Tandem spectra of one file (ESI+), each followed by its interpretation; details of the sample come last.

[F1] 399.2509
dominant: [57.0704 [C4H9+]	199.0733 [C6H16O5P+]]
major: [55.0548 [C4H7+]	83.0858 [C6H11+]	98.9845 [H4O4P+]	101.0962 [C6H13O+]	143.0106 [C2H8O5P+]	299.1610 [C12H28O6P+]]
minor: [59.0496 [C3H7O+]	125.0000 [C2H6O4P+]	243.1005 [C8H20O6P+]]
ID: [M+H]+ of C18H39O7P: Tri(butoxyethyl)phosphate, CCCCOCCOP(=O)(OCCOCCCC)OCCOCCCC, or an isomer much like it. Likely class: Organic phosphoric acids and derivatives. Estimated probability 0.96. RT = 2.5 min.
Ranked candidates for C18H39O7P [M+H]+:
Tri(butoxyethyl)phosphate, CCCCOCCOP(=O)(OCCOCCCC)OCCOCCCC: 0.48
other: 0.52

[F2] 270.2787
dominant: [270.2795 [C17H36NO+ (precursor)]]
major: [57.0703 [C4H9+]	71.0858 [C5H11+]	158.1545 [C9H20NO+]]
minor: [81.9728	159.8909]
ID: C17H36NO+; most likely C17H35NO as [M+H]+. No structure assigned. Estimated probability 0.97. RT = 2.7 min.
Ranked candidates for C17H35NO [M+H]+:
N,N-bis(2-ethylhexyl)formamide, CCCCC(CC)CN(C=O)CC(CC)CCCC: 0.20
N,N-dioctylformamide, CCCCCCCCN(C=O)CCCCCCCC: 0.06
N-octylnonanamide, CCCCCCCCNC(=O)CCCCCCCC: 0.04
other: 0.70

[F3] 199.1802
dominant: [74.0968 [C4H12N+]]
major: [100.0757 [C5H10NO+]	199.1801 [C11H23N2O+ (precursor)]]
ID: C11H23N2O+; most likely C11H22N2O as [M+H]+. No structure assigned. Likely class: Organic carbonic acids and derivatives. Estimated probability 0.92. RT = 3.0 min.
Ranked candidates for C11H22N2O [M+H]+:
3-cyclohexyl-1,1-diethylurea, CCN(CC)C(=O)NC1CCCCC1: 0.47
other: 0.53

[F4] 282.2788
dominant: [282.2787 [C18H36NO+ (precursor)]]
major: [60.0448 [C2H6NO+]	69.0704 [C5H9+]	83.0858 [C6H11+]	240.2690 [C16H34N+]]
minor: [57.0704 [C4H9+]	71.0858 [C5H11+]	87.8632	97.1015 [C7H13+]	108.9040	199.0324]
ID: Composition C18H36NO+; not identified further. Estimated probability 1.00. RT = 5.8 min.
Ranked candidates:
N-[(E)-hexadec-2-enyl]acetamide, CCCCCCCCCCCCCC=CCNC(C)=O as [M+H]+: 0.26
N-[(2S,3R)-3-hydroxyhexadecan-2-yl]acetamide, CCCCCCCCCCCCCC(O)C(C)NC(C)=O as [M+H-H2O]+: 0.08
other: 0.66

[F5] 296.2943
dominant: [296.2945 [C19H38NO+ (precursor)]]
major: [60.0449 [C2H6NO+]	69.0703 [C5H9+]	83.0857 [C6H11+]	97.1013 [C7H13+]	254.2841 [C17H36N+]]
minor: [53.9066	55.0548 [C4H7+]	57.0705 [C4H9+]	71.0858 [C5H11+]	90.9768	111.1170 [C8H15+]	257.1076]
ID: Composition C19H38NO+; not identified further. Estimated probability 1.00. RT = 5.8 min

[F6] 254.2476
dominant: [212.2382 [C14H30N+]	254.2480 [C16H32NO+ (precursor)]]
major: [57.0703 [C4H9+]	60.0449 [C2H6NO+]	69.0703 [C5H9+]	83.0858 [C6H11+]	97.1014 [C7H13+]]
minor: [55.0548 [C4H7+]	59.9205	99.1098	111.1166 [C8H15+]	185.8887]
trace: [91.9294	92.9775]
ID: Composition C16H32NO+; not identified further. Estimated probability 1.00. RT = 5.8 min

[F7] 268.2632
dominant: [226.2533 [C15H32N+]	268.2635 [C17H34NO+ (precursor)]]
major: [60.0448 [C2H6NO+]	69.0703 [C5H9+]	83.0858 [C6H11+]	97.1013 [C7H13+]	111.1170 [C8H15+]]
minor: [55.0547 [C4H7+]	57.0704 [C4H9+]	71.0859 [C5H11+]	81.0702 [C6H9+]	90.9768	132.9878	172.2022]
ID: Ion formula probably C17H34NO+. Estimated probability 0.88. RT = 5.8 min

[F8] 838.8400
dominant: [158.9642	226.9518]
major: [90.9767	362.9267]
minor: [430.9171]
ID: Unassigned. RT = 5.8 min

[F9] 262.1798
dominant: [262.1803 [C16H24NO2+ (precursor)]]
major: [58.0656 [C3H8N+]]
minor: [57.0704 [C4H9+]	189.0914 [C12H13O2+]	245.1537 [C16H21O2+]]
trace: [149.0602 [C9H9O2+]	161.0962 [C11H13O+]	165.0920 [C10H13O2+]	206.1176 [C12H16NO2+]	220.1700 [C14H22NO+]]
ID: Composition C16H24NO2+; not identified further. Estimated probability 1.00. RT = 5.8 min

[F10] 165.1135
dominant: [83.0606 [C4H7N2+]	107.0605 [C6H7N2+]	124.0871 [C6H10N3+]	148.0870 [C8H10N3+]	165.1138 [C8H13N4+ (precursor)]]
major: [72.9375	113.9638	115.9641	125.0823 [C5H9N4+]	131.9744	142.9670]
minor: [66.0343 [C4H4N+]	90.9478	125.0712]
ID: Composition C8H13N4+; not identified further. Estimated probability 1.00. RT = 5.8 min

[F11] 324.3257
dominant: [324.3268 [C21H42NO+ (precursor)]]
major: [60.0449 [C2H6NO+]	69.0703 [C5H9+]	71.0860 [C5H11+]	83.0857 [C6H11+]	97.1013 [C7H13+]	282.3149 [C19H40N+]]
minor: [55.0549 [C4H7+]	57.0704 [C4H9+]	68.9140	85.1014 [C6H13+]	111.1168 [C8H15+]	125.1331 [C9H17+]	300.9899]
ID: Composition C21H42NO+; not identified further. Estimated probability 1.00. RT = 5.9 min

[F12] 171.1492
dominant: [72.0447 [C3H6NO+]	89.0711 [C3H9N2O+]	116.9721	171.1493 [C9H19N2O+ (precursor)]]
major: [83.0855 [C6H11+]	121.9568]
minor: [55.0548 [C4H7+]	93.0575	119.9571	122.9646	139.9676	139.9878	148.9622	148.9771]
ID: C9H19N2O+; most likely C9H18N2O as [M+H]+. No structure assigned. Estimated probability 0.94. RT = 5.9 min.
Ranked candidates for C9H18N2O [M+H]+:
3-Cyclohexyl-1,1-dimethylurea, CN(C)C(=O)NC1CCCCC1: 0.17
1-Cyclohexyl-3-ethylurea, CCNC(=O)NC1CCCCC1: 0.04
other: 0.79

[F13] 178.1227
dominant: [119.0492 [C8H7O+]	178.1227 [C11H16NO+ (precursor)]]
major: [58.0656 [C3H8N+]	91.0543 [C7H7+]]
minor: [88.0217]
ID: Composition C11H16NO+; not identified further. Estimated probability 1.00. RT = 9.8 min.
Ranked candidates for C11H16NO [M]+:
(3-formylphenyl)methyl-trimethylazanium, C[N+](C)(C)Cc1cccc(C=O)c1: 0.18
(2-formylphenyl)methyl-trimethylazanium, C[N+](C)(C)Cc1ccccc1C=O: 0.18
trimethyl(phenacyl)azanium, C[N+](C)(C)CC(=O)c1ccccc1: 0.16
(4-formylphenyl)methyl-trimethylazanium, C[N+](C)(C)Cc1ccc(C=O)cc1: 0.04
other: 0.44

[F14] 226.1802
dominant: [180.1750 [C12H22N+]	226.1808 [C13H24NO2+ (precursor)]]
major: [81.0702 [C6H9+]	83.0858 [C6H11+]	95.0858 [C7H11+]	97.1014 [C7H13+]	163.1483 [C12H19+]]
minor: [55.0547 [C4H7+]	69.0703 [C5H9+]	93.0700 [C7H9+]	100.0756 [C5H10NO+]	107.0857 [C8H11+]	121.1012 [C9H13+]	220.8842]
ID: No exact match. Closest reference: FA 13:1;O2 ([M+H-H2O]+ 227.1642), shifted by -0.9840 (+HN -O). (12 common, 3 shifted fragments) Ion formula C13H24NO2+. The scaffold is a hypothesis. RT = 10.2 min

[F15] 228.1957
dominant: [95.0857 [C7H11+]]
major: [67.0547 [C5H7+]	69.0704 [C5H9+]	81.0703 [C6H9+]	83.0859 [C6H11+]	97.1012 [C7H13+]	109.1016 [C8H13+]	133.1015 [C10H13+]	175.1487 [C13H19+]	210.1856 [C13H24NO+]]
minor: [55.0548 [C4H7+]	88.0760 [C4H10NO+]	119.0860 [C9H11+]	228.1966 [C13H26NO2+ (precursor)]]
ID: Composition C13H26NO2+; not identified further. Estimated probability 1.00. RT = 10.2 min

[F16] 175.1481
dominant: [175.1484 [C13H19+ (precursor)]]
major: [93.0701 [C7H9+]	105.0701 [C8H9+]	119.0857 [C9H11+]	133.1014 [C10H13+]	147.1171 [C11H15+]]
minor: [67.0547 [C5H7+]	81.0701 [C6H9+]	91.0543 [C7H7+]	95.0857 [C7H11+]	107.0857 [C8H11+]	132.0806	151.9387]
trace: [79.0546 [C6H7+]]
ID: Composition C13H19+; not identified further. Possibly formed in the source. Estimated probability 1.00. RT = 10.2 min

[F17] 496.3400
dominant: [104.1072 [C5H14NO+]	184.0738 [C5H15NO4P+]]
minor: [52.9760	76.0979	86.0968 [C5H12N+]	362.6965	496.3422 [C24H51NO7P+ (precursor)]]
ID: Fragments are those of a lysophosphatidylcholine. Mass fits LPC 16:0, C24H50NO7P, as [M+H]+. RT = 10.4 min

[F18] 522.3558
dominant: [104.1072 [C5H14NO+]	184.0737 [C5H15NO4P+]]
major: [86.0967 [C5H12N+]]
minor: [60.0812 [C3H10N+]	84.9150	209.9069	294.0379	371.7638	380.8412	522.3519 [C26H53NO7P+ (precursor)]]
ID: LPC 18:1, C26H52NO7P, [M+H]+; lysophosphatidylcholine by its class-specific fragments. RT = 10.5 min

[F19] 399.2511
dominant: [57.0704 [C4H9+]	199.0734 [C6H16O5P+]]
major: [55.0548 [C4H7+]	83.0857 [C6H11+]	101.0963 [C6H13O+]	143.0107 [C2H8O5P+]	299.1624 [C12H28O6P+]]
minor: [59.0497 [C3H7O+]	98.9843 [H4O4P+]	124.9999 [C2H6O4P+]]
ID: [M+H]+ of C18H39O7P: Tri(butoxyethyl)phosphate, CCCCOCCOP(=O)(OCCOCCCC)OCCOCCCC, or an isomer much like it. Estimated probability 0.96. RT = 10.5 min.
Ranked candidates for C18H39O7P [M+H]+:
Tri(butoxyethyl)phosphate, CCCCOCCOP(=O)(OCCOCCCC)OCCOCCCC: 0.48
other: 0.52

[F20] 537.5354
dominant: [282.2783 [C18H36NO+]]
major: [281.2944 [C18H37N2+]	299.3056 [C18H39N2O+]]
minor: [226.8809	283.2848	308.1907	508.3609]
ID: C34H69N2O2+; most likely C34H68N2O2 as [M+H]+. No structure assigned. Estimated probability 0.99. RT = 12.5 min.
Ranked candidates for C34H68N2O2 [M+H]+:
N-[2-(hexadecanoylamino)ethyl]hexadecanamide, CCCCCCCCCCCCCCCC(=O)NCCNC(=O)CCCCCCCCCCCCCCC: 0.57
other: 0.43

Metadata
MS platform: Q Exactive
Run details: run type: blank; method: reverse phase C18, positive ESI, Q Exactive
Title: ABX 3D Mouse Plates 1-16
